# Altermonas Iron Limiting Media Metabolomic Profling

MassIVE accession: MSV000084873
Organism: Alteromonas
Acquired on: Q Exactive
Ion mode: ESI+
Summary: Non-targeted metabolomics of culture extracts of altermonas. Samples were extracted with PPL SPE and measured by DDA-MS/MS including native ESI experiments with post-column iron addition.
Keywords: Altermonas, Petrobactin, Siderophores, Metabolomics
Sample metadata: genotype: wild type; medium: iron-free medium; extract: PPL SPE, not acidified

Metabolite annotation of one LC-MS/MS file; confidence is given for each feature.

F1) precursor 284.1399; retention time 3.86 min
130.0653 (100, C9H8N+ indolylmethyl (quinolinium)), 284.1394 (22, precursor), 170.0601 (12, C11H8NO+), 132.0808 (7, C9H10N+ from *Cc1c[nH]c2ccccc12)
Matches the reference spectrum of cyclo(L-Trp-L-Pro). Formula C16H17N3O2, ion [M+H]+, structure O=C1NC(Cc2c[nH]c3ccccc23)C(=O)N2CCCC12. Class: Organic acids and derivatives > Carboxylic acids and derivatives.

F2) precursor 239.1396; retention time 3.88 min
221.1285 (100, C12H17N2O2+ loss of H2O), 239.1390 (89, precursor), 193.1336 (58, C11H17N2O+ loss of CH2O2), 153.1022 (15, C8H13N2O+ loss of C4H6O2), 198.1320 (10), 165.1387 (9, C10H17N2+ loss of C2H2O3), 111.0556 (6, C5H7N2O+), 137.0709 (6, C7H9N2O+), 164.0945 (5)
Ion C12H19N2O3+, likely [M+H]+ of C12H18N2O3; structure open. (p = 0.86)

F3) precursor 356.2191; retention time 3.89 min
86.0970 (100, C5H12N+), 132.1021 (66, C6H14NO2+), 197.1286 (61, C10H17N2O2+), 98.0605 (17, C5H8NO+), 126.0552 (16, C6H8NO2+), 129.0661 (14, C5H9N2O2+), 84.0450 (10, C4H6NO+), 225.1235 (8, C11H17N2O3+), 211.1442 (5, C11H19N2O2+), 116.0710 (4)
Composition C17H30N3O5+; not identified further. (p = 1.00)

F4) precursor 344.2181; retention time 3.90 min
86.0970 (100, C5H12N+), 185.1649 (20, C10H21N2O+), 199.1805 (17, C11H23N2O+), 213.1595 (10, C11H21N2O2+), 213.1238 (8, C10H17N2O3+), 231.1703 (8, C11H23N2O3+), 227.1754 (7, C12H23N2O2+), 185.1289 (6, C9H17N2O2+), 132.1020 (4), 100.0397 (3)
Ion C16H30N3O5+, likely [M+H]+ of C16H29N3O5; structure open. Class: Carboxylic acids and derivatives. (p = 0.84)

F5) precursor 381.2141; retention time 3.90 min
110.0717 (100, C5H8N3+), 222.1239 (88, C11H16N3O2+), 381.2133 (44, precursor), 250.1188 (42, C12H16N3O3+), 268.1293 (15, C12H18N3O4+), 86.0970 (6, C5H12N+), 250.1552 (4, C13H20N3O2+), 222.1603 (4), 363.2039 (4), 194.1291 (4)
Ion C18H29N4O5+, likely [M+H]+ of C18H28N4O5; structure open. (p = 0.98)

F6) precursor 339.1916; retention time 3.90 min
293.1862 (100, C16H25N2O3+ loss of CH2O2), 339.1920 (80, precursor), 180.1016 (38, C10H14NO2+), 206.1542 (36, C13H20NO+), 194.1177 (31, C11H16NO2+), 252.1596 (24, C14H22NO3+ loss of C3H5NO2), 321.1810 (16, C17H25N2O4+ loss of H2O), 86.0970 (14, C5H12N+), 249.1964 (10, C15H25N2O+ loss of C2H2O4), 265.1913 (9, C15H25N2O2+ loss of C2H2O3)
Ion C17H27N2O5+, likely [M+H]+ of C17H26N2O5; structure open. Class: Carboxylic acids and derivatives. (p = 0.89)

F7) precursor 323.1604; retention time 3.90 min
86.0971 (100, C5H12N+), 132.1021 (29, C6H14NO2+), 136.0759 (29, C8H10NO+), 164.0707 (8, C9H10NO2+), 206.1293 (7), 156.0657 (7, C7H10NO3+), 121.0651 (6, C8H9O+), 157.0693 (5), 164.1071 (4, C10H14NO+)
Ion C16H23N2O5+, likely [M+H]+ of C16H22N2O5; structure open. Class: Carboxylic acids and derivatives. (p = 0.99)

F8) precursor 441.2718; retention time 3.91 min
197.0923 (100, C9H13N2O3+), 198.0762 (56, C9H12NO4+), 424.2444 (22, C21H34N3O6+ loss of NH3), 311.1603 (20, C15H23N2O5+), 265.1548 (15, C14H21N2O3+), 310.1764 (13, C15H24N3O4+), 282.1814 (12, C14H24N3O3+), 169.0973 (11, C8H13N2O2+), 183.1494 (10, C10H19N2O+), 86.0970 (9, C5H12N+)
Ion C21H37N4O6+, likely [M+H]+ of C21H36N4O6; structure open. Class: Carboxylic acids and derivatives. (p = 0.94)
